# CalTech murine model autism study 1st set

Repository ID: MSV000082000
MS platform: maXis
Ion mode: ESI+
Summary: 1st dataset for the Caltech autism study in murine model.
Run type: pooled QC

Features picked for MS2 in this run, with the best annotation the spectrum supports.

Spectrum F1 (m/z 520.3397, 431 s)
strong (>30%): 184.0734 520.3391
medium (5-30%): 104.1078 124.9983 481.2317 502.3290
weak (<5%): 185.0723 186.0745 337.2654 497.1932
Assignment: Lipid: LPC 18:2 (C26H50NO7P, [M+H]+).
Peaks: m/z 104.1078 C5H14NO+; m/z 184.0734 C5H15NO4P+; m/z 502.3290 C26H49NO6P+; m/z 520.3391 precursor

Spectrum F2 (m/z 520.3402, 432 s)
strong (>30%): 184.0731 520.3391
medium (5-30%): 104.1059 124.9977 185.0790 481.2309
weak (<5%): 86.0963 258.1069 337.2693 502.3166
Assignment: Level 3: LPC 18:2 | C26H50NO7P | [M+H]+. Double-bond position and branching are not determined.
Peaks: m/z 104.1059 C5H14NO+; m/z 184.0731 C5H15NO4P+; m/z 520.3391 precursor

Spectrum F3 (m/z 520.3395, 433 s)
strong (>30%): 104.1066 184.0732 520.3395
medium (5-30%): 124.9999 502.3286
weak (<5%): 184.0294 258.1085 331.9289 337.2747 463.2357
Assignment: [M+H]+ of LPC 18:2, C26H50NO7P (rule-based lipid annotation). Double-bond position and branching are not determined.
Peaks: m/z 104.1066 C5H14NO+; m/z 124.9999 C2H6O4P+; m/z 184.0732 C5H15NO4P+; m/z 258.1085 C8H21NO6P+; m/z 337.2747 C21H37O3+; m/z 502.3286 C26H49NO6P+; m/z 520.3395 precursor

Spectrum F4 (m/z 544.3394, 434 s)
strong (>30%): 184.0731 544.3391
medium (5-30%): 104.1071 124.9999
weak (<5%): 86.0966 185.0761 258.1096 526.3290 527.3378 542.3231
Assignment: Fragments are those of a lysophosphatidylcholine. Mass fits LPC 20:4, C28H50NO7P, as [M+H]+. Double-bond position and branching are not determined.
Peaks: m/z 86.0966 C5H12N+; m/z 104.1071 C5H14NO+; m/z 124.9999 C2H6O4P+; m/z 184.0731 C5H15NO4P+; m/z 526.3290 C28H49NO6P+; m/z 544.3391 precursor

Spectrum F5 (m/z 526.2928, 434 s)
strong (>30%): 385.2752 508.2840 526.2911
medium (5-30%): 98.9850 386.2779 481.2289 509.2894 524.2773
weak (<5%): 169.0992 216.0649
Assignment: Level 3: LPE 22:6 | C27H44NO7P | [M+H]+. The chain is known only by its carbons and double bonds.
Peaks: m/z 98.9850 H4O4P+; m/z 169.0992 C6H18O3P+; m/z 216.0649 C12H10NO3+; m/z 385.2752 C25H37O3+; m/z 508.2840 C27H43NO6P+; m/z 526.2911 precursor

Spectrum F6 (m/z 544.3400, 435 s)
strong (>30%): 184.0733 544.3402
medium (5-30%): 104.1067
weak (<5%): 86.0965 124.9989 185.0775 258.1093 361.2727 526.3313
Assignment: LPC 20:4, C28H50NO7P, [M+H]+; lysophosphatidylcholine by its class-specific fragments.
Peaks: m/z 86.0965 C5H12N+; m/z 104.1067 C5H14NO+; m/z 124.9989 C2H6O4P+; m/z 184.0733 C5H15NO4P+; m/z 526.3313 C28H49NO6P+; m/z 544.3402 precursor

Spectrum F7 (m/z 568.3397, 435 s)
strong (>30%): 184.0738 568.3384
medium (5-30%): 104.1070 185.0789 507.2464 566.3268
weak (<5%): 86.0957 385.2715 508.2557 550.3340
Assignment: Level 3: LPC 22:6 | C30H50NO7P | [M+H]+.
Peaks: m/z 86.0957 C5H12N+; m/z 104.1070 C5H14NO+; m/z 184.0738 C5H15NO4P+; m/z 568.3384 precursor

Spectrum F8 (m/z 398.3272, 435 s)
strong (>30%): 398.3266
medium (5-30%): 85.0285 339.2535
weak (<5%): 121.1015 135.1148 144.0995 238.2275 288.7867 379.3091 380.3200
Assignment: Ion formula C23H44NO4+; adduct and structure open. Confidence 0.99.
Peaks: m/z 85.0285 C4H5O2+; m/z 121.1015 C9H13+; m/z 339.2535 C20H35O4+; m/z 398.3266 precursor

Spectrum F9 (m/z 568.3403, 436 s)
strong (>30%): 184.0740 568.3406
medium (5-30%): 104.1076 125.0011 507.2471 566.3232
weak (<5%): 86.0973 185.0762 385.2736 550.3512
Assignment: lysophosphatidylcholine; LPC 22:6; C30H50NO7P; [M+H]+. Double-bond position and branching are not determined.
Peaks: m/z 104.1076 C5H14NO+; m/z 184.0740 C5H15NO4P+; m/z 568.3406 precursor

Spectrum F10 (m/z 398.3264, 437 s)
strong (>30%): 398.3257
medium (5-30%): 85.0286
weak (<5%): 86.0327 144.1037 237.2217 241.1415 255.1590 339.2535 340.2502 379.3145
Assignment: Ion C23H44NO4+, likely [M]+ of C23H44NO4; structure open. Confidence 0.96.
Peaks: m/z 85.0286 C4H5O2+; m/z 237.2217 C16H29O+; m/z 255.1590 C14H23O4+; m/z 339.2535 C20H35O4+; m/z 340.2502 C19H34NO4+; m/z 398.3257 precursor

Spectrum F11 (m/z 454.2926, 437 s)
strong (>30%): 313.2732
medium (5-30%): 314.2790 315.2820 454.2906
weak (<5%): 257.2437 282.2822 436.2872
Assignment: Level 3: LPE 16:0 | C21H44NO7P | [M+H]+. The spectrum gives chain length, not branching or attachment site.
Peaks: m/z 313.2732 C19H37O3+; m/z 454.2906 precursor

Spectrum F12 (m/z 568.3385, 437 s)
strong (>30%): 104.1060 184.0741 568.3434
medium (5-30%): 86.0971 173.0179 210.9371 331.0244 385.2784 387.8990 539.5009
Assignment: LPC 22:6, C30H50NO7P, [M+H]+; lysophosphatidylcholine by its class-specific fragments. Double-bond position and branching are not determined.
Peaks: m/z 86.0971 C5H12N+; m/z 104.1060 C5H14NO+; m/z 184.0741 C5H15NO4P+; m/z 385.2784 C28H35N+•; m/z 568.3434 precursor

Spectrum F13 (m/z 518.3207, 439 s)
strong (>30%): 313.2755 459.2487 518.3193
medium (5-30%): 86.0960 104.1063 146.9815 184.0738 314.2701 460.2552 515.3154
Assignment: Lipid LPC 16:0 (C24H50NO7P, [M+Na]+); chains and positions are not fixed. Confidence 0.92.
Peaks: m/z 86.0960 C5H12N+; m/z 104.1063 C5H14NO+; m/z 146.9815 C2H5NaO4P+; m/z 314.2701 C18H36NO3+; m/z 459.2487 C21H41NaO7P+

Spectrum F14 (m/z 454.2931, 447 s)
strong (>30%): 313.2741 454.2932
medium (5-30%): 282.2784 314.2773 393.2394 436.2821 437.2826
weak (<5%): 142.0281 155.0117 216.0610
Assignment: Level 3: LPE 16:0 | C21H44NO7P | [M+H]+.
Peaks: m/z 282.2784 C18H36NO+; m/z 313.2741 C19H37O3+; m/z 393.2394 C19H38O6P+; m/z 436.2821 C21H43NO6P+; m/z 454.2932 precursor

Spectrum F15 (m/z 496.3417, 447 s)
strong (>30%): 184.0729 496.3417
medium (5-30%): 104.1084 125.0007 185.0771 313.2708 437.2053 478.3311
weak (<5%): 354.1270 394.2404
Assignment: Fragments are those of a lysophosphatidylcholine. Mass fits LPC 16:0, C24H50NO7P, as [M+H]+. The spectrum gives chain length, not branching or attachment site.
Peaks: m/z 125.0007 C2H6O4P+; m/z 184.0729 C5H15NO4P+; m/z 478.3311 C24H49NO6P+; m/z 496.3417 precursor

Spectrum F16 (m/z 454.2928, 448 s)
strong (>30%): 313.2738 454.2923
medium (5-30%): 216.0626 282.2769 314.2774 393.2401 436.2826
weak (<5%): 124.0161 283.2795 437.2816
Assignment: LPE 16:0, C21H44NO7P, [M+H]+; lysophosphatidylethanolamine by its class-specific fragments. The spectrum gives chain length, not branching or attachment site.
Peaks: m/z 216.0626 C5H15NO6P+; m/z 282.2769 C18H36NO+; m/z 313.2738 C19H37O3+; m/z 393.2401 C19H38O6P+; m/z 436.2826 C21H43NO6P+; m/z 454.2923 precursor

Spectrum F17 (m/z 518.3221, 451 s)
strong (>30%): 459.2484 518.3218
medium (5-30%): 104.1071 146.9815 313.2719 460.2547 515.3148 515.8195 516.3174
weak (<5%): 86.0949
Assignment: Tentative: LPC 16:0 (C24H50NO7P, [M+Na]+).
Peaks: m/z 104.1071 C5H14NO+; m/z 146.9815 C2H5NaO4P+; m/z 313.2719 C19H37O3+; m/z 459.2484 C21H41NaO7P+

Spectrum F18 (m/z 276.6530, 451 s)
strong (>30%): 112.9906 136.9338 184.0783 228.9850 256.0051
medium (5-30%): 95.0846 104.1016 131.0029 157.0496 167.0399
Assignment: Unknown.

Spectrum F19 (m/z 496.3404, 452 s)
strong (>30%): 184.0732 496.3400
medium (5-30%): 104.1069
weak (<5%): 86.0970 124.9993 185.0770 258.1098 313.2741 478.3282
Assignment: lysophosphatidylcholine; LPC 16:0; C24H50NO7P; [M+H]+. Branching and the place of the chain on the backbone are not determined.
Peaks: m/z 104.1069 C5H14NO+; m/z 124.9993 C2H6O4P+; m/z 184.0732 C5H15NO4P+; m/z 313.2741 C19H37O3+; m/z 478.3282 C24H49NO6P+; m/z 496.3400 precursor

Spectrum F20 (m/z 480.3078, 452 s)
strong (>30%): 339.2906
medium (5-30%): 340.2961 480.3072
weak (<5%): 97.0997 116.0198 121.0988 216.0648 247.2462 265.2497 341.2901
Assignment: lysophosphatidylethanolamine; LPE 18:1; C23H46NO7P; [M+H]+. Double-bond position and branching are not determined.
Peaks: m/z 339.2906 C21H39O3+; m/z 480.3072 precursor

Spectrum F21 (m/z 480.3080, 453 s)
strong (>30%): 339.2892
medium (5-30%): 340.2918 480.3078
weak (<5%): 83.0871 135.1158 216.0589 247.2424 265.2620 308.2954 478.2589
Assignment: lysophosphatidylethanolamine; LPE 18:1; C23H46NO7P; [M+H]+.
Peaks: m/z 308.2954 C20H38NO+; m/z 339.2892 C21H39O3+; m/z 480.3078 precursor

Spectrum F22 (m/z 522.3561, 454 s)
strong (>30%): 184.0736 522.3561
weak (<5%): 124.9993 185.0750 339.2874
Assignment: Ion formula C26H53NO7P+; adduct and structure open. Likely class: Glycerophospholipids. Confidence 1.00.
Peaks: m/z 184.0736 C5H15NO4P+; m/z 522.3561 precursor

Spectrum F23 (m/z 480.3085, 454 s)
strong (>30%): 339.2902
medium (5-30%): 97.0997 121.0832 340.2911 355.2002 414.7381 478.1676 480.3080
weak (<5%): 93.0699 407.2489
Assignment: Lipid: LPE 18:1 (C23H46NO7P, [M+H]+). Double-bond position and branching are not determined.
Peaks: m/z 93.0699 C7H9+; m/z 339.2902 C21H39O3+; m/z 480.3080 precursor

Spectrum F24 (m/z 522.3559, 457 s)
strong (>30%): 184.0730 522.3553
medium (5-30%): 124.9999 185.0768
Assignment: Ion formula C26H53NO7P+; adduct and structure open. Confidence 1.00.
Peaks: m/z 124.9999 C2H6O4P+; m/z 184.0730 C5H15NO4P+; m/z 522.3553 precursor

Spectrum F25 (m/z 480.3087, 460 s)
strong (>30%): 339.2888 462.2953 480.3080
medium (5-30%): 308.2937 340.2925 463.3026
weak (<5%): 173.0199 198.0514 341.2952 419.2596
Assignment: lysophosphatidylethanolamine; LPE 18:1; C23H46NO7P; [M+H]+.
Peaks: m/z 308.2937 C20H38NO+; m/z 339.2888 C21H39O3+; m/z 462.2953 C23H45NO6P+; m/z 480.3080 precursor

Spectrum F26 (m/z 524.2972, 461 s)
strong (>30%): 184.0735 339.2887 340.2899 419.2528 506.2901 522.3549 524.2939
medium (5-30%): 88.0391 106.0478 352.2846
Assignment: Ion C24H47NO9P+, likely [M+H]+ of C24H46NO9P; structure open. Confidence 0.96.
Peaks: m/z 88.0391 C3H6NO2+; m/z 184.0735 C5H15NO4P+; m/z 339.2887 C21H39O3+; m/z 352.2846 C21H38NO3+; m/z 419.2528 C21H40O6P+; m/z 506.2901 C24H45NO8P+; m/z 524.2939 precursor

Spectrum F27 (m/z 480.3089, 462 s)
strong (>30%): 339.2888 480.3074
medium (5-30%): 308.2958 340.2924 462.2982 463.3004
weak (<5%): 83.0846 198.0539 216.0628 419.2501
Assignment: Fragments are those of a lysophosphatidylethanolamine. Mass fits LPE 18:1, C23H46NO7P, as [M+H]+. Double-bond position and branching are not determined.
Peaks: m/z 216.0628 C5H15NO6P+; m/z 308.2958 C20H38NO+; m/z 339.2888 C21H39O3+; m/z 462.2982 C23H45NO6P+; m/z 480.3074 precursor

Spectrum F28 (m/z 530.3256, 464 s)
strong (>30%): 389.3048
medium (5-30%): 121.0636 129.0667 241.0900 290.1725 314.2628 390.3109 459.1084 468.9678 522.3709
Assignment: Lipid: LPE 22:4 (C27H48NO7P, [M+H]+). The chain is known only by its carbons and double bonds.
Peaks: m/z 121.0636 C8H9O+; m/z 389.3048 C25H41O3+

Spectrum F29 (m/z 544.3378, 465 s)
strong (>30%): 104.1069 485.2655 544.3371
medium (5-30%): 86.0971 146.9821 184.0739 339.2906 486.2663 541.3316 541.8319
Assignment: Ion C26H52NNaO7P+, likely [M+Na]+ of C26H52NO7P; structure open. Confidence 0.95.
Peaks: m/z 86.0971 C5H12N+; m/z 104.1069 C5H14NO+; m/z 146.9821 C2H5NaO4P+; m/z 339.2906 C21H39O3+; m/z 485.2655 C23H43NaO7P+; m/z 544.3371 precursor

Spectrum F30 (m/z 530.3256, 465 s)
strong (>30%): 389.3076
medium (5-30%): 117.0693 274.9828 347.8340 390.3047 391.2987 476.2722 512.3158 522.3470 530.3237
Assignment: Lipid: LPE 22:4 (C27H48NO7P, [M+H]+). Double-bond position and branching are not determined.
Peaks: m/z 117.0693 C9H9+; m/z 389.3076 C25H41O3+; m/z 391.2987 C21H44O4P+; m/z 512.3158 C27H47NO6P+; m/z 530.3237 precursor

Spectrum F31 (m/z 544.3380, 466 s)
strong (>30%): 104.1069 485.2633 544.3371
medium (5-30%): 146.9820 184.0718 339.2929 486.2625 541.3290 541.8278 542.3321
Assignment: Ion C26H52NNaO7P+, likely [M+Na]+ of C26H52NO7P; structure open. Likely class: Glycerophospholipids. Confidence 0.95.
Peaks: m/z 104.1069 C5H14NO+; m/z 146.9820 C2H5NaO4P+; m/z 339.2929 C24H37N+•; m/z 485.2633 C23H43NaO7P+

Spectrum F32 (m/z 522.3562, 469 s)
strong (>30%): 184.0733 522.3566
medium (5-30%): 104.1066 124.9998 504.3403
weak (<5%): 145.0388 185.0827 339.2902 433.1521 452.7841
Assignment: Level 3: LPC 18:1 | C26H52NO7P | [M+H]+. The chain is known only by its carbons and double bonds.
Peaks: m/z 104.1066 C5H14NO+; m/z 124.9998 C2H6O4P+; m/z 184.0733 C5H15NO4P+; m/z 522.3566 precursor

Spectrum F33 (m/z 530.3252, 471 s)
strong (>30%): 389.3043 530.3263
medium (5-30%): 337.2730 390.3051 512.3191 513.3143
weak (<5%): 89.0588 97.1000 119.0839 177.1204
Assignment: lysophosphatidylethanolamine; LPE 22:4; C27H48NO7P; [M+H]+. Double-bond position and branching are not determined.
Peaks: m/z 97.1000 C7H13+; m/z 337.2730 C21H37O3+; m/z 389.3043 C25H41O3+; m/z 530.3263 precursor

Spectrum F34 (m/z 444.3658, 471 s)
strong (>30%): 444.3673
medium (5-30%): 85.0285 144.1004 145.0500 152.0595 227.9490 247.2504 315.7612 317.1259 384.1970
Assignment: acylcarnitine; CAR 18:0;O; C25H49NO5; [M+H]+.
Peaks: m/z 85.0285 C4H5O2+; m/z 145.0500 C6H9O4+; m/z 444.3673 precursor

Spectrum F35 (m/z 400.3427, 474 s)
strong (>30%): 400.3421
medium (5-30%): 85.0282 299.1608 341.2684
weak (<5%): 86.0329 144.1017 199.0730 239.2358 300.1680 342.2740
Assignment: acylcarnitine; CAR 16:0; C23H45NO4; [M+H]+. The spectrum gives chain length, not branching or attachment site.
Peaks: m/z 85.0282 C4H5O2+; m/z 144.1017 C7H14NO2+; m/z 239.2358 C16H31O+; m/z 341.2684 C20H37O4+; m/z 400.3421 precursor

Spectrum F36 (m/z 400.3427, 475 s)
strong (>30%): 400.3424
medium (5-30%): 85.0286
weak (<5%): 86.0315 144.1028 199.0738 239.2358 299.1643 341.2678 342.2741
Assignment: Lipid: CAR 16:0 (C23H45NO4, [M+H]+). The spectrum gives chain length, not branching or attachment site.
Peaks: m/z 85.0286 C4H5O2+; m/z 144.1028 C7H14NO2+; m/z 239.2358 C16H31O+; m/z 341.2678 C20H37O4+; m/z 400.3424 precursor

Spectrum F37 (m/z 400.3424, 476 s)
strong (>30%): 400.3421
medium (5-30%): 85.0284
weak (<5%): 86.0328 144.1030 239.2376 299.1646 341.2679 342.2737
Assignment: Fragments are those of a acylcarnitine. Mass fits CAR 16:0, C23H45NO4, as [M+H]+. The spectrum gives chain length, not branching or attachment site.
Peaks: m/z 85.0284 C4H5O2+; m/z 144.1030 C7H14NO2+; m/z 239.2376 C16H31O+; m/z 341.2679 C20H37O4+; m/z 400.3421 precursor

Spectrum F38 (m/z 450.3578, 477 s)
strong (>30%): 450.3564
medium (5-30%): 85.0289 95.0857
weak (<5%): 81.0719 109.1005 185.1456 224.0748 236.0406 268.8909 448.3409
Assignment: Ion formula C27H48NO4+; adduct and structure open. Confidence 0.97.
Peaks: m/z 85.0289 C4H5O2+; m/z 95.0857 C7H11+; m/z 109.1005 C8H13+; m/z 450.3564 precursor
